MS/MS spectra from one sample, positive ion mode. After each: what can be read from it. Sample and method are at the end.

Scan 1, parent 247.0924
160.0604 100 C6H10NO4+ loss of C3H5NO2
132.0655 64 C5H10NO3+ loss of C4H5NO3
114.0551 16 C5H8NO2+ loss of C4H7NO4
102.0548 14 C4H8NO2+ loss of C5H7NO4
86.0602 12 C4H8NO+ loss of C5H7NO5
116.0706 11 C5H10NO2+ loss of C4H5NO4
175.0746 9
247.0934 8 C9H15N2O6+ (precursor)
188.0792 5
88.0392 5 C3H6NO2+ loss of C6H9NO4
74.0605 5 C3H8NO+ loss of C6H7NO5
ID: Ion formula C9H15N2O6+; adduct and structure open. Elutes at 1.4 min.
Chance of each structure: 17% O=C(O)CN(CO)CCN(CC(=O)O)CC(=O)O as [M+H-H2O]+ | 6% C=[N+](CCN(CC(=O)O)CC(=O)O)CC(=O)O as [M]+ | 77% none of these

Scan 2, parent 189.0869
102.0549 100 C4H8NO2+ loss of C3H5NO2
56.0500 20 C3H6N+ loss of C4H7NO4
146.0601 12
162.0552 10
148.0401 6
126.8296 5
85.9733 5
ID: Ion formula C7H13N2O4+; adduct and structure open. Elutes at 2.1 min.

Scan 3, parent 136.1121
136.1121 100 C9H14N+ (precursor)
121.0886 6 C8H11N+•
70.9421 3
124.0757 1
91.0542 1 C7H7+ loss of C2H7N
111.9684 1
95.0856 1 C7H11+ loss of C2H3N
107.0858 1 C8H11+ loss of CH3N
88.9524 1
129.9783 1
ID: Ion formula C9H14N+; adduct and structure open. Elutes at 4.8 min.

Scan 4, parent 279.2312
81.0700 100 C6H9+ loss of C12H22O2
95.0855 91 C7H11+ loss of C11H20O2
67.0546 80 C5H7+
109.1013 56 C8H13+ loss of C10H18O2
279.2316 52 C18H31O2+ (precursor)
123.1168 44 C9H15+ loss of C9H16O2
69.0701 10 C5H9+
137.1325 10 C10H17+ loss of C8H14O2
107.0855 7 C8H11+ loss of C10H20O2
83.0853 6 C6H11+ loss of C12H20O2
121.1014 6 C9H13+ loss of C9H18O2
261.2233 6
133.9939 5
119.0856 5 C9H11+ loss of C9H20O2
259.9759 5
173.1326 5
93.0698 4 C7H9+ loss of C11H22O2
149.0960 4 C10H13O+ loss of C8H18O
ID: Ion formula C18H31O2+; adduct and structure open. Likely class: Fatty Acyls. Elutes at 7.5 min.

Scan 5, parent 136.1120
136.1121 100 C9H14N+ (precursor)
121.0886 6 C8H11N+•
124.0756 5
107.0855 4 C8H11+ loss of CH3N
108.0806 2 C7H10N+ loss of C2H4
109.0760 1
70.9783 1
52.9590 1
ID: Ion formula C9H14N+; adduct and structure open. Elutes at 9.4 min.

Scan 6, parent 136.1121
136.1121 100 C9H14N+ (precursor)
107.0858 4 C8H11+ loss of CH3N
108.0808 4 C7H10N+ loss of C2H4
95.0605 2
117.0270 2
71.9107 1
ID: Ion formula C9H14N+; adduct and structure open. Elutes at 11.7 min.

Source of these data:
Sample origin: Rattus norvegicus
MS platform: Q Exactive
Preparation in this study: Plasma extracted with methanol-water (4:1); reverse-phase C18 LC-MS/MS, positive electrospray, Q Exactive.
Material: blood plasma
Light cycle: normal light-dark
Method: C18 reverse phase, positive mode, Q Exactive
Strain: Sprague-Dawley
Time: day 60
Treatment: prebiotic diet
Extract: methanol-water (4:1)
Latitude and longitude as deposited: 40.10 N, 102.50 W
Study: ONR Primary - Rat - plasma
